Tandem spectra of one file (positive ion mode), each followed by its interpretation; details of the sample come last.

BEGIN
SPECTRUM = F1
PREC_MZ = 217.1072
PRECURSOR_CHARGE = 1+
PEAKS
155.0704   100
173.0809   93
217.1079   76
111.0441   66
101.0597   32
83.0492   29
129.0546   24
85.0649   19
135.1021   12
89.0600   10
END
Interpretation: Composition C10H17O5+; not identified further. Retention time: 4.8 min.
Peak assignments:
m/z 217.1079 C10H17O5+ (precursor)
m/z 173.0809 C8H13O4+ (C2H4O lost)
m/z 155.0704 C8H11O3+ (C2H6O2 lost)
m/z 135.1021 C6H15O3+ (C4H2O2 lost)
m/z 129.0546 C6H9O3+ (C4H8O2 lost)
m/z 111.0441 C6H7O2+ (C4H10O3 lost)
m/z 101.0597 C5H9O2+ (C5H8O3 lost)
m/z 89.0600 C4H9O2+ (C6H8O3 lost)
m/z 85.0649 C5H9O+ (C5H8O4 lost)
m/z 83.0492 C5H7O+ (C5H10O4 lost)

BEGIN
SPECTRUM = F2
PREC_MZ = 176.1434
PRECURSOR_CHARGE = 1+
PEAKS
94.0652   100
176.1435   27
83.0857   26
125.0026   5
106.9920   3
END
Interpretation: Composition C12H18N+; not identified further. Retention time: 4.9 min.
Peak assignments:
m/z 176.1435 C12H18N+ (precursor)
m/z 94.0652 C6H8N+ (C6H10 lost)
m/z 83.0857 C6H11+ (C6H7N lost)

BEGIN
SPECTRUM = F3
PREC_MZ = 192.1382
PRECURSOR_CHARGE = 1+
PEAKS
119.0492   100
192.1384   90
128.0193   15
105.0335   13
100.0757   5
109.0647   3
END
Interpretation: Composition C12H18NO+; not identified further. Class: Benzene and substituted derivatives. Retention time: 4.9 min.
Peak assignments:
m/z 192.1384 C12H18NO+ (precursor)
m/z 119.0492 C8H7O+ (C4H11N lost)
m/z 105.0335 C7H5O+ (C5H13N lost)
m/z 100.0757 C5H10NO+ (C7H8 lost)

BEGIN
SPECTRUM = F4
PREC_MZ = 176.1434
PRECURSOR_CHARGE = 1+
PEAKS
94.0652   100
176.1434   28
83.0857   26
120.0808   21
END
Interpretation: Composition C12H18N+; not identified further. Retention time: 5.0 min.
Peak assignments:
m/z 176.1434 C12H18N+ (precursor)
m/z 120.0808 C8H10N+ (C4H8 lost)
m/z 94.0652 C6H8N+ (C6H10 lost)
m/z 83.0857 C6H11+ (C6H7N lost)

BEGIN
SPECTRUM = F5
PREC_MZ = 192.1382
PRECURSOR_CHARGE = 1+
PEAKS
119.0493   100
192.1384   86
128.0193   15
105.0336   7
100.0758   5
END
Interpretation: Composition C12H18NO+; not identified further. Class: Benzene and substituted derivatives. Retention time: 5.0 min.
Peak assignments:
m/z 192.1384 C12H18NO+ (precursor)
m/z 119.0493 C8H7O+ (C4H11N lost)
m/z 105.0336 C7H5O+ (C5H13N lost)
m/z 100.0758 C5H10NO+ (C7H8 lost)

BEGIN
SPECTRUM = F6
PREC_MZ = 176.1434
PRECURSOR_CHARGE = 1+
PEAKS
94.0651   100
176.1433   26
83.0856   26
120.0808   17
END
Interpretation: Composition C12H18N+; not identified further. Retention time: 5.0 min.
Peak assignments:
m/z 176.1433 C12H18N+ (precursor)
m/z 120.0808 C8H10N+ (C4H8 lost)
m/z 94.0651 C6H8N+ (C6H10 lost)
m/z 83.0856 C6H11+ (C6H7N lost)

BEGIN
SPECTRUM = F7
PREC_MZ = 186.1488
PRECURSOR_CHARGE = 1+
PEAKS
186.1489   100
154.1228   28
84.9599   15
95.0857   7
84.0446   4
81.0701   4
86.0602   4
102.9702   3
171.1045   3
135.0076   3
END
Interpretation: Composition C10H20NO2+; not identified further. Retention time: 5.1 min.
Candidates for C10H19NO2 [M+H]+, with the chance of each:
Atagabalin, CC1CC(CN)(CC(=O)O)CC1C, p=0.10
something else, p=0.90
Peak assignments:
m/z 186.1489 C10H20NO2+ (precursor)
m/z 154.1228 C9H16NO+ (CH4O lost)
m/z 95.0857 C7H11+ (C3H9NO2 lost)
m/z 86.0602 C4H8NO+ (C6H12O lost)
m/z 84.0446 C4H6NO+ (C6H14O lost)
m/z 81.0701 C6H9+ (C4H11NO2 lost)

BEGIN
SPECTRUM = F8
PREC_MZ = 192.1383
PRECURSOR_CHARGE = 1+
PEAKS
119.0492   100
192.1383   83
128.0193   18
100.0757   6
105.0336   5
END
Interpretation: Composition C12H18NO+; not identified further. Class: Benzene and substituted derivatives. Retention time: 5.1 min.
Peak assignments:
m/z 192.1383 C12H18NO+ (precursor)
m/z 119.0492 C8H7O+ (C4H11N lost)
m/z 105.0336 C7H5O+ (C5H13N lost)
m/z 100.0757 C5H10NO+ (C7H8 lost)

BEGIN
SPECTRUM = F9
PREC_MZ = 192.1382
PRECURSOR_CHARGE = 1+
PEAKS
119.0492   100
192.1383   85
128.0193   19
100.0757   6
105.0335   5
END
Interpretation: Composition C12H18NO+; not identified further. Class: Benzene and substituted derivatives. Retention time: 5.2 min.
Peak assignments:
m/z 192.1383 C12H18NO+ (precursor)
m/z 119.0492 C8H7O+ (C4H11N lost)
m/z 105.0335 C7H5O+ (C5H13N lost)
m/z 100.0757 C5H10NO+ (C7H8 lost)

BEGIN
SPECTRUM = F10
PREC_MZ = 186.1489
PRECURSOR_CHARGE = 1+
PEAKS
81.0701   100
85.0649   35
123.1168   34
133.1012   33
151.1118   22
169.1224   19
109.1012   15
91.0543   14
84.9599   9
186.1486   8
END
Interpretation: Composition C10H20NO2+; not identified further. Retention time: 5.3 min.
Peak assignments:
m/z 186.1486 C10H20NO2+ (precursor)
m/z 169.1224 C10H17O2+ (NH3 lost)
m/z 151.1118 C10H15O+ (H2O + NH3 lost)
m/z 133.1012 C10H13+ (2 H2O + NH3 lost)
m/z 123.1168 C9H15+ (CH5NO2 lost)
m/z 109.1012 C8H13+ (C2H7NO2 lost)
m/z 91.0543 C7H7+ (C3H13NO2 lost)
m/z 85.0649 C5H9O+ (C5H11NO lost)
m/z 81.0701 C6H9+ (C4H11NO2 lost)

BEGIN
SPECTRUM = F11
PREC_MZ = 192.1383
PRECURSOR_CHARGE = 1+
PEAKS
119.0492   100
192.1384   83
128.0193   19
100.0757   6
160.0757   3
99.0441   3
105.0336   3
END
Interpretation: Composition C12H18NO+; not identified further. Class: Benzene and substituted derivatives. Retention time: 5.3 min.
Peak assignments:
m/z 192.1384 C12H18NO+ (precursor)
m/z 119.0492 C8H7O+ (C4H11N lost)
m/z 100.0757 C5H10NO+ (C7H8 lost)

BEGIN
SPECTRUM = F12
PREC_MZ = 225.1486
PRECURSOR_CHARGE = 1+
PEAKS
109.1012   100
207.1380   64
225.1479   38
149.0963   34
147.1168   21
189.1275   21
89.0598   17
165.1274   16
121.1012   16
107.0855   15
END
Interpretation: Ion C13H21O3+, likely [M+H]+ of C13H20O3; structure open. Retention time: 5.4 min.
Peak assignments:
m/z 225.1479 C13H21O3+ (precursor)
m/z 207.1380 C13H19O2+ (H2O lost)
m/z 189.1275 C13H17O+ (2 H2O lost)
m/z 165.1274 C11H17O+ (C2H4O2 lost)
m/z 149.0963 C10H13O+ (C3H8O2 lost)
m/z 147.1168 C11H15+ (C2H6O3 lost)
m/z 121.1012 C9H13+ (C4H8O3 lost)
m/z 109.1012 C8H13+ (C5H8O3 lost)
m/z 107.0855 C8H11+ (C5H10O3 lost)

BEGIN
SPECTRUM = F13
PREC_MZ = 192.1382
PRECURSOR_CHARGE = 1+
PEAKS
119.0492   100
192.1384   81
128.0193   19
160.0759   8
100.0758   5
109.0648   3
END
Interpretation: Composition C12H18NO+; not identified further. Class: Benzene and substituted derivatives. Retention time: 5.4 min.
Peak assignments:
m/z 192.1384 C12H18NO+ (precursor)
m/z 119.0492 C8H7O+ (C4H11N lost)
m/z 100.0758 C5H10NO+ (C7H8 lost)

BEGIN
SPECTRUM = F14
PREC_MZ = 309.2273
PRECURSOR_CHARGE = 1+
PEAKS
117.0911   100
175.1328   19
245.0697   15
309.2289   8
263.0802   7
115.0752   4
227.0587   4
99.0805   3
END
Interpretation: Ion C15H33O6+, likely [M+H]+ of C15H32O6; structure open. Class: Organooxygen compounds. Retention time: 5.4 min.
Candidates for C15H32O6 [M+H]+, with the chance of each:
PPG (5), CC(O)COC(C)COC(C)COC(C)COC(C)CO, p=0.20
OCCCOCCCOCCCOCCCOCCCO, p=0.10
CC(O)COCC(C)OC(C)COCC(C)OC(C)CO, p=0.08
CC(O)COC(C)COCC(C)OCC(C)OCC(C)O, p=0.05
CC(O)COCC(C)OCC(C)OCC(C)OCC(C)O (in silico), p=0.03
something else, p=0.54
Peak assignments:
m/z 309.2289 C15H33O6+ (precursor)
m/z 175.1328 C9H19O3+ (C6H14O3 lost)
m/z 117.0911 C6H13O2+ (C9H20O4 lost)

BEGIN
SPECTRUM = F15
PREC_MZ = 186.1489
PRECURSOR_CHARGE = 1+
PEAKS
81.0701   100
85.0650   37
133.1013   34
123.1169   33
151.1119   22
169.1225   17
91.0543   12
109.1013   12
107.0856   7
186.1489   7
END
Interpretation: Composition C10H20NO2+; not identified further. Retention time: 5.5 min.
Peak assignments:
m/z 186.1489 C10H20NO2+ (precursor)
m/z 169.1225 C10H17O2+ (NH3 lost)
m/z 151.1119 C10H15O+ (H2O + NH3 lost)
m/z 133.1013 C10H13+ (2 H2O + NH3 lost)
m/z 123.1169 C9H15+ (CH5NO2 lost)
m/z 109.1013 C8H13+ (C2H7NO2 lost)
m/z 107.0856 C8H11+ (C2H9NO2 lost)
m/z 91.0543 C7H7+ (C3H13NO2 lost)
m/z 85.0650 C5H9O+ (C5H11NO lost)
m/z 81.0701 C6H9+ (C4H11NO2 lost)

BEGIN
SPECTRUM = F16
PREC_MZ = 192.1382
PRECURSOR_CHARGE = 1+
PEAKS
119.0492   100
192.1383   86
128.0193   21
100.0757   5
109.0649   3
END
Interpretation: Composition C12H18NO+; not identified further. Class: Benzene and substituted derivatives. Retention time: 5.5 min.
Peak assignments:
m/z 192.1383 C12H18NO+ (precursor)
m/z 119.0492 C8H7O+ (C4H11N lost)
m/z 100.0757 C5H10NO+ (C7H8 lost)

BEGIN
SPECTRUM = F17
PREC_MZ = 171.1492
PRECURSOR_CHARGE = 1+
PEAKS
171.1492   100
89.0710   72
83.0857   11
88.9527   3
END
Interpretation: Ion C9H19N2O+, likely [M+H]+ of C9H18N2O; structure open. Retention time: 5.6 min.
Candidates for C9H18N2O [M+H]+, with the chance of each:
2-amino-N-cyclohexylpropanamide, CC(N)C(=O)NC1CCCCC1, p=0.08
2-(methylamino)-N-(1-methylcyclopentyl)acetamide, CNCC(=O)NC1(C)CCCC1, p=0.04
1-Cyclohexyl-3-ethylurea, CCNC(=O)NC1CCCCC1, p=0.04
something else, p=0.84
Peak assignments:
m/z 171.1492 C9H19N2O+ (precursor)
m/z 89.0710 C3H9N2O+ (C6H10 lost)
m/z 83.0857 C6H11+ (C3H8N2O lost)

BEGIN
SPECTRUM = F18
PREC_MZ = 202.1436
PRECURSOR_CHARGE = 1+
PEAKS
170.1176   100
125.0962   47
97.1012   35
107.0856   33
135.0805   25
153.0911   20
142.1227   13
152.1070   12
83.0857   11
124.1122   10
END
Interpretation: Composition C10H20NO3+; not identified further. Class: Fatty Acyls. Retention time: 5.6 min.
Peak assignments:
m/z 170.1176 C9H16NO2+ (CH4O lost)
m/z 153.0911 C9H13O2+ (CH7NO lost)
m/z 152.1070 C9H14NO+ (CH6O2 lost)
m/z 142.1227 C8H16NO+ (C2H4O2 lost)
m/z 135.0805 C9H11O+ (CH9NO2 lost)
m/z 125.0962 C8H13O+ (C2H7NO2 lost)
m/z 124.1122 C8H14N+ (C2H6O3 lost)
m/z 107.0856 C8H11+ (C2H9NO3 lost)
m/z 97.1012 C7H13+ (C3H7NO3 lost)
m/z 83.0857 C6H11+ (C4H9NO3 lost)

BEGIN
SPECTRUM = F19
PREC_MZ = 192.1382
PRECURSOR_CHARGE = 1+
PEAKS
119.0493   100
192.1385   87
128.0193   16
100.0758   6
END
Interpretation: Composition C12H18NO+; not identified further. Class: Benzene and substituted derivatives. Retention time: 5.6 min.
Peak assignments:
m/z 192.1385 C12H18NO+ (precursor)
m/z 119.0493 C8H7O+ (C4H11N lost)
m/z 100.0758 C5H10NO+ (C7H8 lost)

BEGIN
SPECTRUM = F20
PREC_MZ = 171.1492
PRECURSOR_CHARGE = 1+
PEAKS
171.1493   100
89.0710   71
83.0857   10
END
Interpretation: Ion C9H19N2O+, likely [M+H]+ of C9H18N2O; structure open. Retention time: 5.7 min.
Candidates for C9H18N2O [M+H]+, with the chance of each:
2-amino-N-cyclohexylpropanamide, CC(N)C(=O)NC1CCCCC1, p=0.08
2-(methylamino)-N-(1-methylcyclopentyl)acetamide, CNCC(=O)NC1(C)CCCC1, p=0.04
1-Cyclohexyl-3-ethylurea, CCNC(=O)NC1CCCCC1, p=0.04
something else, p=0.84
Peak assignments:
m/z 171.1493 C9H19N2O+ (precursor)
m/z 89.0710 C3H9N2O+ (C6H10 lost)
m/z 83.0857 C6H11+ (C3H8N2O lost)

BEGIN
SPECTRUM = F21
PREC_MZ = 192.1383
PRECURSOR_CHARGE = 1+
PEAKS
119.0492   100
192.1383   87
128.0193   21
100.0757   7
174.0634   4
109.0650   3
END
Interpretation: Composition C12H18NO+; not identified further. Class: Benzene and substituted derivatives. Retention time: 5.7 min.
Peak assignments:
m/z 192.1383 C12H18NO+ (precursor)
m/z 119.0492 C8H7O+ (C4H11N lost)
m/z 100.0757 C5H10NO+ (C7H8 lost)

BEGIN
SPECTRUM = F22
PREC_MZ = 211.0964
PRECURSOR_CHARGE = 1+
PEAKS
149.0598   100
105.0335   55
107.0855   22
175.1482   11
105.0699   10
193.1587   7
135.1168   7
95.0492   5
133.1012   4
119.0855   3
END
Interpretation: Ion C11H15O4+, likely [M+H]+ of C11H14O4; structure open. Class: Benzene and substituted derivatives. Retention time: 5.8 min.
Candidates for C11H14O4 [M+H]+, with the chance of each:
2-(2-Hydroxyethoxy)ethyl benzoate, O=C(OCCOCCO)c1ccccc1, p=0.37
something else, p=0.63
Peak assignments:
m/z 149.0598 C9H9O2+ (C2H6O2 lost)
m/z 133.1012 C10H13+ (CH2O4 lost)
m/z 107.0855 C8H11+ (C3H4O4 lost)
m/z 105.0699 C8H9+ (C3H6O4 lost)
m/z 105.0335 C7H5O+ (C4H10O3 lost)
m/z 95.0492 C6H7O+ (C5H8O3 lost)

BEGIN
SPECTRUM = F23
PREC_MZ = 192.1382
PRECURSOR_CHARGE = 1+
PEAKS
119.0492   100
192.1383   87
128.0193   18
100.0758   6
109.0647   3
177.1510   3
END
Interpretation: Composition C12H18NO+; not identified further. Class: Benzene and substituted derivatives. Retention time: 5.8 min.
Peak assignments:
m/z 192.1383 C12H18NO+ (precursor)
m/z 119.0492 C8H7O+ (C4H11N lost)
m/z 100.0758 C5H10NO+ (C7H8 lost)

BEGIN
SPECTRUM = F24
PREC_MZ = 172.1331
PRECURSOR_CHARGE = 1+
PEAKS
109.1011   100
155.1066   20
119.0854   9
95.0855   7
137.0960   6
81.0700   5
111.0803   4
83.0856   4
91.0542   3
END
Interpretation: Ion C9H18NO2+, likely [M+NH4]+ of C9H14O2; structure open. Retention time: 5.9 min.
Peak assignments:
m/z 155.1066 C9H15O2+ (NH3 lost)
m/z 137.0960 C9H13O+ (H2O + NH3 lost)
m/z 119.0854 C9H11+ (2 H2O + NH3 lost)
m/z 111.0803 C7H11O+ (C2H7NO lost)
m/z 109.1011 C8H13+ (CH5NO2 lost)
m/z 95.0855 C7H11+ (C2H7NO2 lost)
m/z 83.0856 C6H11+ (C3H7NO2 lost)
m/z 81.0700 C6H9+ (C3H9NO2 lost)

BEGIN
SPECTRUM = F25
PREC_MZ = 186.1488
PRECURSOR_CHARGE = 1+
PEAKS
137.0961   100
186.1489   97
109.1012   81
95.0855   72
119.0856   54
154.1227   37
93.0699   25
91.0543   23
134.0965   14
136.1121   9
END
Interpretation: Composition C10H20NO2+; not identified further. Retention time: 5.9 min.
Peak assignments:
m/z 186.1489 C10H20NO2+ (precursor)
m/z 154.1227 C9H16NO+ (CH4O lost)
m/z 137.0961 C9H13O+ (CH7NO lost)
m/z 136.1121 C9H14N+ (CH6O2 lost)
m/z 134.0965 C9H12N+ (CH8O2 lost)
m/z 119.0856 C9H11+ (CH9NO2 lost)
m/z 109.1012 C8H13+ (C2H7NO2 lost)
m/z 95.0855 C7H11+ (C3H9NO2 lost)
m/z 93.0699 C7H9+ (C3H11NO2 lost)
m/z 91.0543 C7H7+ (C3H13NO2 lost)

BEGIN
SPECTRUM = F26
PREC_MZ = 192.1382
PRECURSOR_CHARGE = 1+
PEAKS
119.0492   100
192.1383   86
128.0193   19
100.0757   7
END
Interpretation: Composition C12H18NO+; not identified further. Class: Benzene and substituted derivatives. Retention time: 5.9 min.
Peak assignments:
m/z 192.1383 C12H18NO+ (precursor)
m/z 119.0492 C8H7O+ (C4H11N lost)
m/z 100.0757 C5H10NO+ (C7H8 lost)

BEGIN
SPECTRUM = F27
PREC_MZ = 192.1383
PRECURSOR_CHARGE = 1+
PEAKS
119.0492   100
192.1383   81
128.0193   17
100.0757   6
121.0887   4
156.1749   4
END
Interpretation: Composition C12H18NO+; not identified further. Class: Benzene and substituted derivatives. Retention time: 6.0 min.
Peak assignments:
m/z 192.1383 C12H18NO+ (precursor)
m/z 119.0492 C8H7O+ (C4H11N lost)
m/z 100.0757 C5H10NO+ (C7H8 lost)

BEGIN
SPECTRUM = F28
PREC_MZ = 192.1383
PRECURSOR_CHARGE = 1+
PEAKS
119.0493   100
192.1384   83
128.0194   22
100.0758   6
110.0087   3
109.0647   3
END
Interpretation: Composition C12H18NO+; not identified further. Class: Benzene and substituted derivatives. Retention time: 6.1 min.
Peak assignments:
m/z 192.1384 C12H18NO+ (precursor)
m/z 119.0493 C8H7O+ (C4H11N lost)
m/z 100.0758 C5H10NO+ (C7H8 lost)

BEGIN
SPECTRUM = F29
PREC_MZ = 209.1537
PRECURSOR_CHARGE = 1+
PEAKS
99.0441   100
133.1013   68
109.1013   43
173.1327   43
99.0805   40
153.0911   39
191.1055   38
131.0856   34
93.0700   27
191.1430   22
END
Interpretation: Composition C13H21O2+; not identified further. Retention time: 6.2 min.
Peak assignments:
m/z 191.1430 C13H19O+ (H2O lost)
m/z 173.1327 C13H17+ (2 H2O lost)
m/z 153.0911 C9H13O2+ (C4H8 lost)
m/z 133.1013 C10H13+ (C3H8O2 lost)
m/z 131.0856 C10H11+ (C3H10O2 lost)
m/z 109.1013 C8H13+ (C5H8O2 lost)
m/z 99.0805 C6H11O+ (C7H10O lost)
m/z 99.0441 C5H7O2+ (C8H14 lost)
m/z 93.0700 C7H9+ (C6H12O2 lost)

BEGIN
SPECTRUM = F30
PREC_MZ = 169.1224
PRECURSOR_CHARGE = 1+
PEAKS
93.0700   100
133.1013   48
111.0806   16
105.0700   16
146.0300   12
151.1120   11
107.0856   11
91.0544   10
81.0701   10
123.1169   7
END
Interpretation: Ion C10H17O2+, likely [M+H]+ of C10H16O2; structure open. Retention time: 6.2 min.
Peak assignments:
m/z 151.1120 C10H15O+ (H2O lost)
m/z 133.1013 C10H13+ (2 H2O lost)
m/z 123.1169 C9H15+ (CH2O2 lost)
m/z 111.0806 C7H11O+ (C3H6O lost)
m/z 107.0856 C8H11+ (C2H6O2 lost)
m/z 105.0700 C8H9+ (C2H8O2 lost)
m/z 93.0700 C7H9+ (C3H8O2 lost)
m/z 91.0544 C7H7+ (C3H10O2 lost)
m/z 81.0701 C6H9+ (C4H8O2 lost)

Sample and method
Source given for the study: environmental samples
Mass spectrometer: Q Exactive
Study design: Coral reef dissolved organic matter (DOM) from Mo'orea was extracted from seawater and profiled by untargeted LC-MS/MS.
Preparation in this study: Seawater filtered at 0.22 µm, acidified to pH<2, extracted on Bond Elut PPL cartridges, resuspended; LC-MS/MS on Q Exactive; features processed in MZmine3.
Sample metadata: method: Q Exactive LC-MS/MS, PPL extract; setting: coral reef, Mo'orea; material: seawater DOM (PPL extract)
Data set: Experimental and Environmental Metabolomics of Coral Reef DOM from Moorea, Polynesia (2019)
